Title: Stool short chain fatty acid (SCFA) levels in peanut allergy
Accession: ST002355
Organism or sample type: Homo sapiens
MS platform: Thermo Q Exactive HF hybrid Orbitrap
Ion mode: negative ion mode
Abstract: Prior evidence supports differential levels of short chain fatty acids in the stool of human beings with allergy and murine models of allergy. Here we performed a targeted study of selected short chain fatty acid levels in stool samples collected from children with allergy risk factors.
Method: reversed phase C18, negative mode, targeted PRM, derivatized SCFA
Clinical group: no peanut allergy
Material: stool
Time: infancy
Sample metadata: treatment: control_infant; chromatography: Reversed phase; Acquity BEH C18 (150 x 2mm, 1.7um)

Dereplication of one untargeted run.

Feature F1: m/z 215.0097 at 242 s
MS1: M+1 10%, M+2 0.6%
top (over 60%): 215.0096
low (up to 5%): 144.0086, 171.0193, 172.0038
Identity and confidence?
Ion C10H3N2O4-, likely [M-H]- of C10H4N2O4; structure open.
Structure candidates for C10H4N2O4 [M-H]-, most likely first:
pyrrolo[3,4-f]isoindole-1,3,5,7-tetrone, O=c1[nH]c(=O)c2cc3c(=O)[nH]c(=O)c3cc12 49%
pyrrolo[3,4-e]isoindole-1,3,6,8-tetrone, O=c1[nH]c(=O)c2c1ccc1c(=O)[nH]c(=O)c12 11%
3,5-diiminofuro[3,4-f][2]benzofuran-1,7-dione, N=c1oc(=O)c2cc3c(=O)oc(=N)c3cc12 4%
other 36%

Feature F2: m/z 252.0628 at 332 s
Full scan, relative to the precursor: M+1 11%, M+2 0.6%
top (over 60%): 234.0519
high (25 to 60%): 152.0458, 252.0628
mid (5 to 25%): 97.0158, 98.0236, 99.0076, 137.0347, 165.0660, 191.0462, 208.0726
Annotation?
Ion C10H10N3O5-, likely [M-H]- of C10H11N3O5; structure open.
Peaks:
m/z 98.0236 C4H4NO2-
m/z 99.0076 C4H3O3-
m/z 152.0458 C6H6N3O2-
m/z 165.0660 C8H9N2O2- (loss of C2HNO3)
m/z 191.0462 C9H7N2O3- (loss of CH3NO2)
m/z 208.0726 C9H10N3O3- (loss of CO2)
m/z 234.0519 C10H8N3O4- (loss of H2O)
m/z 252.0628 C10H10N3O5- (precursor)
Structure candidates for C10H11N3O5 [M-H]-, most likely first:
4-[2-(4-nitrophenyl)hydrazinyl]-4-oxobutanoic acid, O=C(O)CCC(=O)NNc1ccc([N+](=O)[O-])cc1 (in silico) 20%
O=C(O)CCC(=O)NNc1cccc([N+](=O)[O-])c1 (in silico) 3%
other 77%

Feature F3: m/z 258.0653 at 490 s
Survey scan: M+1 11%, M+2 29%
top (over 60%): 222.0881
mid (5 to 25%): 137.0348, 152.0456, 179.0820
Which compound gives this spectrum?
Ion C10H13ClN3O3-, likely [M+Cl]- of C10H13N3O3; structure open. Another ion of the same compound would help confirm this.
Peaks:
m/z 152.0456 C6H6N3O2-
m/z 179.0820 C9H11N2O2- (loss of CH2ClNO)
m/z 222.0881 C10H12N3O3- (loss of HCl)

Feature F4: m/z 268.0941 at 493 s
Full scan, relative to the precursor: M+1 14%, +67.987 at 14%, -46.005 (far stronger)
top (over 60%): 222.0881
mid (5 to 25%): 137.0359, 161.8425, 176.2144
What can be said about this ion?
The ion is C11H14N3O5-. Another ion of the same compound would help confirm this.
Peaks:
m/z 222.0881 C10H12N3O3- (loss of CH2O2)

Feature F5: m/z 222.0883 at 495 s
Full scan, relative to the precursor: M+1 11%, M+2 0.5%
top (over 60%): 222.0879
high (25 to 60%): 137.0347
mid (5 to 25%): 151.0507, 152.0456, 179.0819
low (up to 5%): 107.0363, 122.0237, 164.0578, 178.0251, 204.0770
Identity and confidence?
The ion is C10H12N3O3-.
Peaks:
m/z 122.0237 C6H4NO2-
m/z 151.0507 C7H7N2O2- (loss of C3H5NO)
m/z 152.0456 C6H6N3O2- (loss of C4H6O)
m/z 178.0251 C7H4N3O3- (loss of C3H8)
m/z 179.0819 C9H11N2O2- (loss of HNCO)
m/z 204.0770 C10H10N3O2- (loss of H2O)
m/z 222.0879 C10H12N3O3- (precursor)
